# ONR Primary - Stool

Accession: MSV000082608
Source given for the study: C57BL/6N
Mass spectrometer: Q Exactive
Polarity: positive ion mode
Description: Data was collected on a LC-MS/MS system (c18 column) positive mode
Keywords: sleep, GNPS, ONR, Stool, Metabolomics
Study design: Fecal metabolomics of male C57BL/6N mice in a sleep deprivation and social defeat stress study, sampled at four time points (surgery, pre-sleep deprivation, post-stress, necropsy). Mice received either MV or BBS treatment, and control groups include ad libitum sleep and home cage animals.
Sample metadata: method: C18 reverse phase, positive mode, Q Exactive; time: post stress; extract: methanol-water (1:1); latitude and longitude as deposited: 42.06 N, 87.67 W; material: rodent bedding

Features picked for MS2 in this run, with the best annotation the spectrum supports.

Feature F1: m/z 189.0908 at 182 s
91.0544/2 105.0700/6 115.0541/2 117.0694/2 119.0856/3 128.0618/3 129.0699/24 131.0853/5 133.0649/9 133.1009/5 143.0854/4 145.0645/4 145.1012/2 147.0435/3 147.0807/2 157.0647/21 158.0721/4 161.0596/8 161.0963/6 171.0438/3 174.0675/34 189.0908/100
Composition C12H13O2+; not identified further. (p = 1.00)

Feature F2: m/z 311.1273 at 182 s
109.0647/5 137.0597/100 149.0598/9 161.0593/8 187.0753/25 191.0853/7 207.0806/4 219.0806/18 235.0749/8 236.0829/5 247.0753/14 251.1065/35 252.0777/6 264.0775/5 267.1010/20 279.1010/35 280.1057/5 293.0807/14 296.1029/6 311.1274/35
Peaks explained: 251.1065 C17H15O2+, 137.0597 C8H9O2+. Composition C19H19O4+; not identified further. (p = 0.99)

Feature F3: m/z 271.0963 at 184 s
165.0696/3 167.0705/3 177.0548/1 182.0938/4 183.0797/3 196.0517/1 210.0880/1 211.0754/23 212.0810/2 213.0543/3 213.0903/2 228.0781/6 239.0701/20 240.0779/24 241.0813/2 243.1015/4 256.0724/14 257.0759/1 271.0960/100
Peaks explained: 243.1015 C15H15O3+, 239.0701 C15H11O3+, 211.0754 C14H11O2+, 183.0797 C13H11O+, 167.0705 C9H11O3+, 165.0696 C13H9+. Likely formula C16H14O4 ([M+H]+, ion C16H15O4+). (p = 0.90).
Ranked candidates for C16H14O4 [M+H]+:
  COc1cc(O)c2c(ccc3cc(OC)c(O)cc32)c1 (in silico): 0.07
  3,5-dimethoxy-2,7-phenanthrenediol, COc1cc2c(ccc3cc(O)cc(OC)c32)cc1O: 0.06
  COc1cc(O)c2c(ccc3cc(O)c(OC)cc32)c1 (in silico): 0.03
  other: 0.84

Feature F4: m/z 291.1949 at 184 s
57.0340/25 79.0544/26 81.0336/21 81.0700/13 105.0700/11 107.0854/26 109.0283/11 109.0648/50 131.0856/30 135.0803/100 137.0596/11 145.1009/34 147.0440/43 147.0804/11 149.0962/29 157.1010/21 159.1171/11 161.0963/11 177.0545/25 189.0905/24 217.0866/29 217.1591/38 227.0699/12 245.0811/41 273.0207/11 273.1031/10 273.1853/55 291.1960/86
Main product ions: 273.1853 C18H25O2+, 147.0440 C9H7O2+, 135.0803 C9H11O+, 109.0648 C7H9O+. Composition C18H27O3+; not identified further. (p = 1.00)

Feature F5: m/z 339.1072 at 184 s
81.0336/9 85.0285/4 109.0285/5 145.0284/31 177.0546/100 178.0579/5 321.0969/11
Composition C16H19O8+; not identified further. Likely class: Cinnamic acids and derivatives. (p = 1.00)

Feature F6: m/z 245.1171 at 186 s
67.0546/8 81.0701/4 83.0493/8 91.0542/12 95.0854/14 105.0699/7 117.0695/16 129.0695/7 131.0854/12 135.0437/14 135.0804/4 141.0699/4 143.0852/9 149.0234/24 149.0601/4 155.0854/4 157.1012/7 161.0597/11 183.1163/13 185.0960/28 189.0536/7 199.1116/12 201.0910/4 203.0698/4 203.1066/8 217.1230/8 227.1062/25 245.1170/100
Composition C15H17O3+; not identified further. (p = 1.00)

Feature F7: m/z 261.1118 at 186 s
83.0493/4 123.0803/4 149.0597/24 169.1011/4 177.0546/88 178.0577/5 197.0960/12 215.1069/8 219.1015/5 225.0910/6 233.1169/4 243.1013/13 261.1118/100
Peaks explained: 243.1013 C15H15O3+, 177.0546 C10H9O3+, 149.0597 C9H9O2+. Composition C15H17O4+; not identified further. (p = 1.00)

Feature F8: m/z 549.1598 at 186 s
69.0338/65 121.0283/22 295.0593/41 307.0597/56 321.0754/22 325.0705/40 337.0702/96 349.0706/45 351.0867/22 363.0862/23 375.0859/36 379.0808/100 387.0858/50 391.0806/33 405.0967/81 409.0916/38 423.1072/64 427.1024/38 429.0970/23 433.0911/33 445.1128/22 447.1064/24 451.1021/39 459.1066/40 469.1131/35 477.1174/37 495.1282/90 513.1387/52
Fragments: 495.1282 C26H23O10+, 337.0702 C19H13O6+. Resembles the [M+H]+ spectrum of Isoviolanthin (CC1OC(c2c(O)c(C3OC(CO)C(O)C(O)C3O)c3oc(-c4ccc(O)cc4)cc(=O)c3c2O)C(O)C(O)C1O, m/z 579.1708); the precursor differs by -CH2O. (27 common, 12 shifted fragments) So [M+H]+ of C26H28O13. Treat the relationship as a lead only.

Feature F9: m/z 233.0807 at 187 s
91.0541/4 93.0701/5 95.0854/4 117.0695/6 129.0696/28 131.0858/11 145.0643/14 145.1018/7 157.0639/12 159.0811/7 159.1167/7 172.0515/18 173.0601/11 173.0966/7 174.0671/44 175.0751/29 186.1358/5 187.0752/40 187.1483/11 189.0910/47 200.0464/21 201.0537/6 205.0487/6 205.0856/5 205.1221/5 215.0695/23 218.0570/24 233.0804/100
Fragments: 189.0910 C12H13O2+, 187.0752 C12H11O2+, 175.0751 C11H11O2+. Composition C13H13O4+; not identified further. (p = 0.98)

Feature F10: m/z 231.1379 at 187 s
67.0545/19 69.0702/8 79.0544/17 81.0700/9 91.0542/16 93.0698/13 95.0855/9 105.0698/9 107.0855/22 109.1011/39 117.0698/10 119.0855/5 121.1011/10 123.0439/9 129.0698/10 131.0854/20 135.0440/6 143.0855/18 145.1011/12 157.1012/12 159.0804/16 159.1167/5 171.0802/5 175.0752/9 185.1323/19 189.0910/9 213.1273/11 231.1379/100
Composition C15H19O2+; not identified further. (p = 1.00)

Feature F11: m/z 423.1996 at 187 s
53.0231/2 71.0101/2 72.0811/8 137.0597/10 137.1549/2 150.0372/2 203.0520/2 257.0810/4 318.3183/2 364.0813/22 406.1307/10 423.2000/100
Not annotated.

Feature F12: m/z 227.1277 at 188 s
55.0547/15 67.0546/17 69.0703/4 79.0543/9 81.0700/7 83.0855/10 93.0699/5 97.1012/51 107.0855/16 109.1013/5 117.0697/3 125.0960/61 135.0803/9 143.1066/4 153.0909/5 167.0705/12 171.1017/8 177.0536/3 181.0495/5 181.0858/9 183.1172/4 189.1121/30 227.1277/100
Composition C12H19O4+; not identified further. (p = 1.00)
